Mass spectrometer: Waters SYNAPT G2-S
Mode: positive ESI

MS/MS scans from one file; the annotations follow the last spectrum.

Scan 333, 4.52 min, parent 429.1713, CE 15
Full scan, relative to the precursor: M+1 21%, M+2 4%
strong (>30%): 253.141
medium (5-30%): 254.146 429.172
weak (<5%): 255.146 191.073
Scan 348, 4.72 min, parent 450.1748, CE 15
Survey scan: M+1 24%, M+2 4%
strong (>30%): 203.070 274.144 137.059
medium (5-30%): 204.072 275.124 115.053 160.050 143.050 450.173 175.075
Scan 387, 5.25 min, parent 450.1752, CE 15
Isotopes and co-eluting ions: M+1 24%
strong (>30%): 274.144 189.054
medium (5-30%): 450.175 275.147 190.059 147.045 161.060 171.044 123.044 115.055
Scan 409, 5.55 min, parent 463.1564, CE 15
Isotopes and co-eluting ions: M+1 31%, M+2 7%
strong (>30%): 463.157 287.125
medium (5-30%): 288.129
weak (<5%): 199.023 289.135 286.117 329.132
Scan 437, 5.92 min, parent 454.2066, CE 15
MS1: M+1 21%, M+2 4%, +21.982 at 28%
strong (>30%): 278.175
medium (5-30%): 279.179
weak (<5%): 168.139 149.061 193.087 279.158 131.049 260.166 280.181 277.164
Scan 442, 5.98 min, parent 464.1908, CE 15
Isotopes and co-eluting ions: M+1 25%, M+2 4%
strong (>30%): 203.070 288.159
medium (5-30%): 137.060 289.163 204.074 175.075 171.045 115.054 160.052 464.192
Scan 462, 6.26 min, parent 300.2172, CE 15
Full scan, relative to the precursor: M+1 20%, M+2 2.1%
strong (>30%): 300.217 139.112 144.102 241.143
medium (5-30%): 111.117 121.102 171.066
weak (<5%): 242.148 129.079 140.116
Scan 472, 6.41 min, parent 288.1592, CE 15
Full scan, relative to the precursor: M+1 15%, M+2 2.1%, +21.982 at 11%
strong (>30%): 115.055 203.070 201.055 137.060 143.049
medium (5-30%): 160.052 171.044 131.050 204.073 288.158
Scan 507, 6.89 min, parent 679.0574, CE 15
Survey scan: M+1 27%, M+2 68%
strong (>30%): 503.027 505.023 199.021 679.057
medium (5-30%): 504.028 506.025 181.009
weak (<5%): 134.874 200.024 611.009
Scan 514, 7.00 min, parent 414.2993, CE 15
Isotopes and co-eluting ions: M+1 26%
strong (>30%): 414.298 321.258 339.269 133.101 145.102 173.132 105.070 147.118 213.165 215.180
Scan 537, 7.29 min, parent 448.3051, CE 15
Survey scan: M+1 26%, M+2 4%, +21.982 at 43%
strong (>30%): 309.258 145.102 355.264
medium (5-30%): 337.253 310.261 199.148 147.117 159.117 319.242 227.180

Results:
333 (429.1713): Ion formula C18H30NaO10+; adduct and structure open.
Peak formulas, by exact mass: 429.172 C18H30NaO10+ (precursor); 253.141 C12H22NaO4+
348 (450.1748): Likely formula C22H27NO9 ([M+H]+, ion C22H28NO9+). Likely class: Organooxygen compounds.
Candidates for C22H27NO9 [M+H]+, with the chance of each: COc1cc(C=CC=CC(=O)N2CCCC2)ccc1OC1OC(C(=O)O)C(O)C(O)C1O (in silico): 22%; something else: 78%
Peak formulas, by exact mass: 450.173 C22H28NO9+ (precursor); 274.144 C16H20NO3+; 203.070 C12H11O3+; 175.075 C11H11O2+; 143.050 C10H7O+; 137.059 C8H9O2+
387 (450.1752): Likely formula C22H27NO9 ([M+H]+, ion C22H28NO9+).
Candidates for C22H27NO9 [M+H]+, with the chance of each: O=C(O)C1OC(Oc2cc(C=CC=CC(=O)N3CCCCC3)ccc2O)C(O)C(O)C1O: 17%; O=C(O)C1OC(Oc2ccc(C=CC=CC(=O)N3CCCCC3)cc2O)C(O)C(O)C1O (in silico): 6%; something else: 77%
Peak formulas, by exact mass: 450.175 C22H28NO9+ (precursor); 274.144 C16H20NO3+; 189.054 C11H9O3+; 171.044 C11H7O2+; 161.060 C10H9O2+; 147.045 C9H7O2+; 123.044 C7H7O2+; 115.055 C9H7+
409 (463.1564): Likely formula C21H28O10 ([M+Na]+, ion C21H28NaO10+).
Candidates for C21H28O10 [M+Na]+, with the chance of each: gamma-CEHC glucuronide, Cc1c(OC2OC(C(=O)O)C(O)C(O)C2O)cc2c(c1C)OC(C)(CCC(=O)O)CC2: 44%; something else: 56%
Peak formulas, by exact mass: 463.157 C21H28NaO10+ (precursor); 287.125 C15H20NaO4+
437 (454.2066): Likely formula C22H31NO9 ([M+H]+, ion C22H32NO9+). Likely class: Organooxygen compounds.
Candidates for C22H31NO9 [M+H]+, with the chance of each: O=C(O)C1OC(Oc2cc(CCCCC(=O)N3CCCCC3)ccc2O)C(O)C(O)C1O (in silico): 8%; O=C(O)C1OC(Oc2ccc(CCCCC(=O)N3CCCCC3)cc2O)C(O)C(O)C1O (in silico): 8%; something else: 84%
Peak formulas, by exact mass: 278.175 C16H24NO3+; 168.139 C10H18NO+
442 (464.1908): Likely formula C23H29NO9 ([M+H]+, ion C23H30NO9+). Likely class: Organooxygen compounds.
Candidates for C23H29NO9 [M+H]+, with the chance of each: COc1cc(C=CC=CC(=O)N2CCCCC2)ccc1OC1OC(C(=O)O)C(O)C(O)C1O (in silico): 21%; COc1ccc(C=CC=CC(=O)N2CCCCC2)cc1OC1OC(C(=O)O)C(O)C(O)C1O (in silico): 3%; something else: 76%
Peak formulas, by exact mass: 464.192 C23H30NO9+ (precursor); 288.159 C17H22NO3+; 203.070 C12H11O3+; 175.075 C11H11O2+; 171.045 C11H7O2+; 137.060 C8H9O2+; 115.054 C9H7+
462 (300.2172): Ion formula C16H30NO4+; adduct and structure open.
Peak formulas, by exact mass: 300.217 C16H30NO4+ (precursor); 241.143 C13H21O4+ (loss of C3H9N); 171.066 C8H11O4+; 144.102 C7H14NO2+; 139.112 C9H15O+; 121.102 C9H13+; 111.117 C8H15+
472 (288.1592): Ion formula C17H22NO3+; adduct and structure open.
Peak formulas, by exact mass: 288.158 C17H22NO3+ (precursor); 203.070 C12H11O3+ (loss of C5H11N); 201.055 C12H9O3+ (loss of C5H13N); 171.044 C11H7O2+; 143.049 C10H7O+; 137.060 C8H9O2+; 131.050 C9H7O+; 115.055 C9H7+
507 (679.0574): No annotation.
514 (414.2993): Ion formula C26H40NO3+; adduct and structure open. Likely class: Steroids and steroid derivatives.
Peak formulas, by exact mass: 414.298 C26H40NO3+ (precursor); 339.269 C24H35O+ (loss of C2H5NO2); 321.258 C24H33+ (loss of C2H7NO3); 215.180 C16H23+; 213.165 C16H21+; 173.132 C13H17+; 147.118 C11H15+; 145.102 C11H13+; 133.101 C10H13+; 105.070 C8H9+
537 (448.3051): Ion formula C26H42NO5+; adduct and structure open. Likely class: Steroids and steroid derivatives.
Peak formulas, by exact mass: 355.264 C24H35O2+ (loss of C2H7NO3); 337.253 C24H33O+; 319.242 C24H31+; 309.258 C23H33+; 227.180 C17H23+; 199.148 C15H19+; 159.117 C12H15+; 147.117 C11H15+; 145.102 C11H13+
